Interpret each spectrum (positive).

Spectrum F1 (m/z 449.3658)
dominant: [151.075 [C9H11O2+],191.106 [C12H15O2+]]
major: [177.092 [C11H13O2+],205.122 [C13H17O2+]]
minor: [152.080,164.084,165.091 [C10H13O2+],173.100,189.091 [C12H13O2+],192.111,217.126]
trace: [109.101,123.081,135.082,163.110,166.094,175.112,178.094,184.952,187.112,189.127,203.106 [C13H15O2+],206.125,219.134,221.118,231.141,311.297,413.343]
Interpretation: Likely formula C28H48O4 ([M+H]+, ion C28H49O4+). Confidence 0.96. Elutes at 9.7 min.

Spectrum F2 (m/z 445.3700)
dominant: [165.092 [C10H13O2+]]
minor: [137.097 [C9H13O+],166.095,177.092 [C11H13O2+],189.091 [C12H13O2+],203.107 [C13H15O2+]]
trace: [109.103,149.096,191.108,204.112,217.121,231.140]
Interpretation: Composition C29H49O3+; not identified further. Class: Prenol lipids. Confidence 1.00. Elutes at 10.0 min.

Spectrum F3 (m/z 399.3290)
dominant: [135.081 [C9H11O+],175.111 [C12H15O+]]
major: [161.096 [C11H13O+],381.314 [C27H41O+]]
minor: [95.085 [C7H11+],105.070 [C8H9+],107.086 [C8H11+],115.965,119.087,133.101 [C10H13+],133.974,137.130,143.086 [C11H11+],147.116,149.137,161.132 [C12H17+],162.101,163.111,163.147,173.094,175.150,176.116,189.126,189.168,245.225 [C18H29+],247.928,325.253 [C23H33O+],399.326 [C27H43O2+ (precursor)]]
Interpretation: Composition C27H43O2+; not identified further. Confidence 0.93. Elutes at 10.1 min.
Chance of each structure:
8% 1alpha,25-Dihydroxy-previtamin D3, CC1=C(C=CC2=CCCC3(C)C2CCC3C(C)CCCC(C)(C)O)CC(O)CC1O as [M+H-H2O]+
4% CC(CO)CCCC(C)C1CCC2C3=CCC4=CC(=O)CCC4(C)C3CCC21C as [M+H]+
4% 7alpha,26-dihydroxycholest-4-en-3-one, CC(CO)CCCC(C)C1CCC2C3C(O)CC4=CC(=O)CCC4(C)C3CCC12C as [M+H-H2O]+
4% 3beta,26-dihydroxycholest-5-en-7-one, CC(CO)CCCC(C)C1CCC2C3C(=O)C=C4CC(O)CCC4(C)C3CCC12C as [M+H-H2O]+
80% other

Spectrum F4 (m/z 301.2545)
dominant: [95.050 [C6H7O+]]
major: [91.054 [C7H7+],95.086 [C7H11+],105.071,107.049 [C7H7O+],131.086 [C10H11+],171.116,301.254 [C21H33O+ (precursor)]]
minor: [79.047,93.069,103.056,109.066,109.104,117.071,121.066 [C8H9O+],128.059,129.068,133.102 [C10H13+],135.119,143.087,145.100,147.080 [C10H11O+],157.098,159.117 [C12H15+],173.129,177.164 [C13H21+],185.135,205.155]
Interpretation: Composition C21H33O+; not identified further. Confidence 0.99. Elutes at 10.3 min.
Chance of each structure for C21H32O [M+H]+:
10% 2-[(1E,8Z,11Z)-heptadeca-1,8,11-trienyl]furan, CCCCCC=CCC=CCCCCCC=Cc1ccco1
90% other

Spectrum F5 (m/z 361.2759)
dominant: [95.049 [C6H7O+]]
major: [91.055 [C7H7+],95.085 [C7H11+],107.049 [C7H7O+]]
minor: [81.034 [C5H5O+],93.068,96.053,105.071,107.085 [C8H11+],109.101 [C8H13+],117.070 [C9H9+],119.086 [C9H11+],121.065 [C8H9O+],121.100,129.068,131.086 [C10H11+],133.102 [C10H13+],135.080 [C9H11O+],143.086 [C11H11+],145.099,147.115,157.102 [C12H13+],159.118,171.116 [C13H15+],185.132 [C14H17+],205.157,268.297,301.254 [C21H33O+]]
Interpretation: Composition C23H37O3+; not identified further. Confidence 0.99. Elutes at 10.4 min.

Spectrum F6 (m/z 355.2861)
dominant: [113.060 [C6H9O2+]]
major: [95.050 [C6H7O+],277.253 [C19H33O+]]
minor: [114.063,278.258,295.263 [C19H35O2+]]
trace: [83.051,96.055,107.085,119.087,121.104,123.118,135.116,177.165,259.244,279.261,296.264]
Interpretation: Likely formula C21H38O4 ([M+H]+, ion C21H39O4+). Confidence 0.95. Elutes at 11.1 min.
Chance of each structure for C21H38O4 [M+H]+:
38% Persenone B, CCCCCCCCCCCCCC=CC(=O)CC(O)COC(C)=O
4% [(2R,3R,4R)-2-methyl-5-oxo-4-tetradecyloxolan-3-yl] acetate, CCCCCCCCCCCCCCC1C(=O)OC(C)C1OC(C)=O
3% 7-(2-hydroxytetradecyl)-2,6-dioxabicyclo[3.3.1]nonan-3-one, CCCCCCCCCCCCC(O)CC1CC2CC(CC(=O)O2)O1
55% other

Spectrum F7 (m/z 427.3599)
dominant: [159.116 [C12H15+],175.149 [C13H19+],189.164 [C14H21+],201.163 [C15H21+],215.178 [C16H23+]]
major: [107.086 [C8H11+],109.099,119.086 [C9H11+],121.103,133.100,145.101 [C11H13+],147.117 [C11H15+],161.133 [C12H17+],177.163,187.150,203.179 [C15H23+],229.193,409.351]
minor: [97.065 [C6H9O+],131.085 [C10H11+],135.118,163.148 [C12H19+],173.131,193.161,199.151,202.169,213.165 [C16H21+],241.194 [C18H25+]]
Interpretation: Composition C29H47O2+; not identified further. Confidence 1.00. Elutes at 11.2 min.

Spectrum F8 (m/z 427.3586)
dominant: [175.149 [C13H19+],187.149 [C14H19+],189.164 [C14H21+],201.164 [C15H21+],215.180 [C16H23+]]
major: [107.086 [C8H11+],121.102 [C9H13+],133.101 [C10H13+],135.118 [C10H15+],147.117 [C11H15+],159.117 [C12H15+],161.134,163.148 [C12H19+],173.133 [C13H17+],177.162,203.178,409.346 [C29H45O+]]
minor: [109.102 [C8H13+],119.085 [C9H11+],131.086 [C10H11+],145.101 [C11H13+],149.133 [C11H17+],185.129,199.146,202.167,216.184,229.197,269.228 [C20H29+]]
Interpretation: Composition C29H47O2+; not identified further. Confidence 1.00. Elutes at 11.2 min.

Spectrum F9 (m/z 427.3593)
dominant: [165.091 [C10H13O2+]]
minor: [137.096 [C9H13O+],149.096 [C10H13O+],163.112 [C11H15O+],166.095,175.112 [C12H15O+],177.091 [C11H13O2+],191.107 [C12H15O2+],203.107 [C13H15O2+],205.123 [C13H17O2+],219.137 [C14H19O2+]]
trace: [109.102,121.102,135.081,173.096,178.095,179.107,187.111 [C13H15O+],189.091 [C12H13O2+],189.126,190.098,192.111,201.128,203.143,217.122,231.139,233.153,427.356 [C29H47O2+ (precursor)]]
Interpretation: Composition C29H47O2+; not identified further. Confidence 0.94. Elutes at 11.3 min.
Chance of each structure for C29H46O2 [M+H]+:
46% CC(C)=CCCC(C)=CCCC(C)CCCC1(C)CCc2c(C)c(O)c(C)c(C)c2O1
54% other

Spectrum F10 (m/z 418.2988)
dominant: [136.039 [C7H6NO2+]]
major: [152.035 [C7H6NO3+]]
minor: [108.045 [C6H6NO+],109.101 [C8H13+],110.061 [C6H8NO+],137.044,154.048,180.028,204.067 [C11H10NO3+],218.085,222.078 [C11H12NO4+],232.098 [C13H14NO3+],236.091 [C12H14NO4+],246.113 [C14H16NO3+],250.106,260.127 [C15H18NO3+],264.125,274.145 [C16H20NO3+],400.282 [C25H38NO3+],401.288,418.296 [C25H40NO4+ (precursor)]]
trace: [111.118,121.102 [C9H13+],220.097 [C12H14NO3+],234.112 [C13H16NO3+],248.123,278.139 [C15H20NO4+],302.178]
Interpretation: Likely formula C25H39NO4 ([M+H]+, ion C25H40NO4+). Confidence 0.99. Elutes at 11.5 min.

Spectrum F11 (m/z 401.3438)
dominant: [137.060 [C8H9O2+]]
major: [177.091 [C11H13O2+]]
minor: [138.063,163.076 [C10H11O2+],191.107 [C12H15O2+]]
trace: [109.065 [C7H9O+],149.095,151.076,178.094]
Interpretation: Composition C27H45O2+; not identified further. Confidence 0.99. Elutes at 11.6 min.

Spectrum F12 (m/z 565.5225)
dominant: [265.253 [C18H33O+]]
major: [247.243 [C18H31+]]
minor: [95.087 [C7H11+],97.101 [C7H13+],107.084,109.101 [C8H13+],111.118 [C8H15+],121.102 [C9H13+],123.117 [C9H15+],125.096 [C8H13O+],135.117 [C10H15+],139.112 [C9H15O+],149.133 [C11H17+],151.147 [C11H19+],153.127 [C10H17O+],163.147 [C12H19+],165.165,167.144 [C11H19O+],177.165 [C13H21+],181.158 [C12H21O+],191.180 [C14H23+],195.175 [C13H23O+],205.196 [C15H25+],209.191 [C14H25O+],248.246,266.255,529.495 [C36H65O2+],563.421]
Interpretation: Composition C36H69O4+; not identified further. Class: Fatty Acyls. Confidence 1.00. Elutes at 11.9 min.

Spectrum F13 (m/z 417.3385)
dominant: [255.211 [C19H27+]]
major: [161.133 [C12H17+],273.222 [C19H29O+]]
minor: [121.101 [C9H13+],147.118 [C11H15+],151.074,159.118 [C12H15+],173.133 [C13H17+],256.214,274.223]
trace: [93.071,105.071 [C8H9+],107.088,131.084,133.102 [C10H13+],135.116,145.101 [C11H13+],148.121,160.121,162.136,174.137,175.148,185.133,187.146,199.149 [C15H19+],201.164,213.164 [C16H21+],417.334 [C27H45O3+ (precursor)]]
Interpretation: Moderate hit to Tigogenin, CC1CCC2(OC1)OC1CC3C4CCC5CC(O)CCC5(C)C4CCC3(C)C1C2C; C27H44O3 as [M+H]+. The formula is firmer than the structure. Elutes at 12.1 min.

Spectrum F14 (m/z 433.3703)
dominant: [151.075 [C9H11O2+]]
minor: [152.079,191.106 [C12H15O2+],205.122 [C13H17O2+]]
trace: [123.080 [C8H11O+],150.068,177.092,192.110]
Interpretation: Likely formula C28H48O3 ([M+H]+, ion C28H49O3+). Confidence 0.96. Elutes at 12.6 min.
Chance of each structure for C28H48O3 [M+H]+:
30% 13'-Hydroxy-gamma-tocopherol, Cc1c(O)cc2c(c1C)OC(C)(CCCC(C)CCCC(C)CCCC(C)CO)CC2
4% Cc1cc(O)c(C)c2c1OC(C)(CCCC(C)CCCC(C)CCCC(C)CO)CC2 (in silico)
66% other

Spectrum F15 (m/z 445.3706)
dominant: [165.091 [C10H13O2+]]
major: [164.083 [C10H12O2+•],428.365 [C29H48O2+•]]
minor: [149.097 [C10H13O+],163.112 [C11H15O+],166.095,177.090 [C11H13O2+],189.092,191.108 [C12H15O2+],203.106 [C13H15O2+],205.123 [C13H17O2+],429.369]
trace: [135.082,136.089,137.096,175.112,179.104,189.128,203.142,206.128,217.123,231.137,427.359]
Interpretation: Composition C29H49O3+; not identified further. Confidence 1.00. Elutes at 13.0 min.

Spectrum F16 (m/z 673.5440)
dominant: [355.263 [C24H35O2+]]
major: [309.257 [C23H33+],337.254 [C24H33O+]]
minor: [145.101 [C11H13+],163.145,215.179 [C16H23+],227.143 [C16H19O+],245.154 [C16H21O2+],265.251 [C18H33O+],310.259,319.243 [C24H31+],338.259,356.267,357.274]
trace: [107.087,109.101,149.133,159.119,189.166,199.146,201.163 [C15H21+],213.162,241.158,246.154,247.245,259.171,311.272,373.273]
Interpretation: Composition C42H73O6+; not identified further. Confidence 0.97. Elutes at 14.6 min.

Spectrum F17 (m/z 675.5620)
dominant: [357.279 [C24H37O2+]]
major: [358.282]
minor: [149.134,195.138 [C12H19O2+],211.147,221.157,247.169 [C16H23O2+],275.203,283.263 [C18H35O2+],321.261,339.269 [C24H35O+]]
trace: [133.102,135.118 [C10H15+],161.133,163.147,175.146,187.147,189.166,201.163 [C15H21+],215.181 [C16H23+],217.198,229.194,247.240,249.188,261.184 [C17H25O2+],263.204,265.252 [C18H33O+],359.285]
Interpretation: Composition C42H75O6+; not identified further. Confidence 0.90. Elutes at 14.8 min.

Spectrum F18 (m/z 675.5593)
dominant: [357.279 [C24H37O2+]]
major: [358.282]
minor: [135.117 [C10H15+],149.133 [C11H17+],161.132 [C12H17+],163.148 [C12H19+],175.149 [C13H19+],195.138 [C12H19O2+],215.180 [C16H23+],221.154 [C14H21O2+],247.170 [C16H23O2+],247.242 [C18H31+],261.186 [C17H25O2+],265.253 [C18H33O+],275.201 [C18H27O2+],283.263 [C18H35O2+],311.274 [C23H35+],321.259 [C24H33+],339.269 [C24H35O+]]
trace: [109.102,147.117,181.123,189.163,193.122,201.163,243.211,340.273,359.286]
Interpretation: Composition C42H75O6+; not identified further. Confidence 0.90. Elutes at 15.1 min.

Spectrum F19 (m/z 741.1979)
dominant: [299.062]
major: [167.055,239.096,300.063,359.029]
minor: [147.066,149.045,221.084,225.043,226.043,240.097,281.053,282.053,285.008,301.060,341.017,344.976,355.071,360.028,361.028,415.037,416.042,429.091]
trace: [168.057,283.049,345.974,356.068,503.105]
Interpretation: No confident match or formula. Elutes at 15.4 min.

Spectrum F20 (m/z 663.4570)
dominant: [495.267 [C30H40O4P+]]
major: [439.207,496.270,551.329 [C34H48O4P+],607.389 [C38H56O4P+]]
minor: [383.140 [C22H24O4P+],440.209,497.270,552.331,553.332,608.401]
trace: [327.083,384.141,421.260,439.154,494.486,495.139,495.186,496.200,558.447,576.465]
Interpretation: [M+H]+ of Tris(2,4-di-tert-butylphenyl)phosphate (C42H63O4P); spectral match. CC(C)(C)c1ccc(OP(=O)(Oc2ccc(C(C)(C)C)cc2C(C)(C)C)Oc2ccc(C(C)(C)C)cc2C(C)(C)C)c(C(C)(C)C)c1. Elutes at 15.6 min.

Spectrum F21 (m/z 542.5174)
dominant: [252.268 [C17H34N+],270.279 [C17H36NO+],524.502 [C33H66NO3+]]
major: [525.512]
minor: [240.268 [C16H34N+],248.988,252.003,253.270,254.246,256.263 [C16H34NO+],271.284,272.255,273.258,283.263 [C18H35O2+],284.292,506.491 [C33H64NO2+],507.488,526.514]
trace: [95.085 [C7H11+],97.105,226.254 [C15H32N+],235.009,235.246,237.228,251.004,253.006,254.283,476.487]
Interpretation: Likely formula C33H67NO4 ([M+H]+, ion C33H68NO4+). Confidence 0.95. Elutes at 16.1 min.

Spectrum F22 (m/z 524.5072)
dominant: [264.269 [C18H34N+]]
minor: [252.270 [C17H34N+],265.274,282.278 [C18H36NO+]]
trace: [266.273,283.281]
Interpretation: Lipid: Cer 18:1;O2/15:0 (C33H65NO3, [M+H]+). Elutes at 16.3 min.

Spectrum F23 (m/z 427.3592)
dominant: [165.091 [C10H13O2+],203.107 [C13H15O2+]]
minor: [123.047,135.085,149.132 [C11H17+],175.112 [C12H15O+],177.092 [C11H13O2+],179.114,185.130,187.111 [C13H15O+],189.124,191.108 [C12H15O2+],192.110,195.105,202.101,204.111,205.128,211.094,213.124,216.116,217.120,219.138 [C14H19O2+],231.136,265.138,337.182,399.363 [C28H47O+],413.324]
trace: [145.104]
Interpretation: Composition C29H47O2+; not identified further. Confidence 0.95. Elutes at 16.3 min.

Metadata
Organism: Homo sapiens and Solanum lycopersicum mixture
Acquired on: maXis
Preparation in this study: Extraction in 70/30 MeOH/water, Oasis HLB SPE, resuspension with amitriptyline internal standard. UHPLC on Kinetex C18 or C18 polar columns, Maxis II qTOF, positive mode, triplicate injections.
Run details: extract: 70/30 methanol/water, SPE Oasis HLB; serum percent: 0; material: mixture of human serum (NIST SRM 1950), human fecal extracts and tomato seedling extract
Project: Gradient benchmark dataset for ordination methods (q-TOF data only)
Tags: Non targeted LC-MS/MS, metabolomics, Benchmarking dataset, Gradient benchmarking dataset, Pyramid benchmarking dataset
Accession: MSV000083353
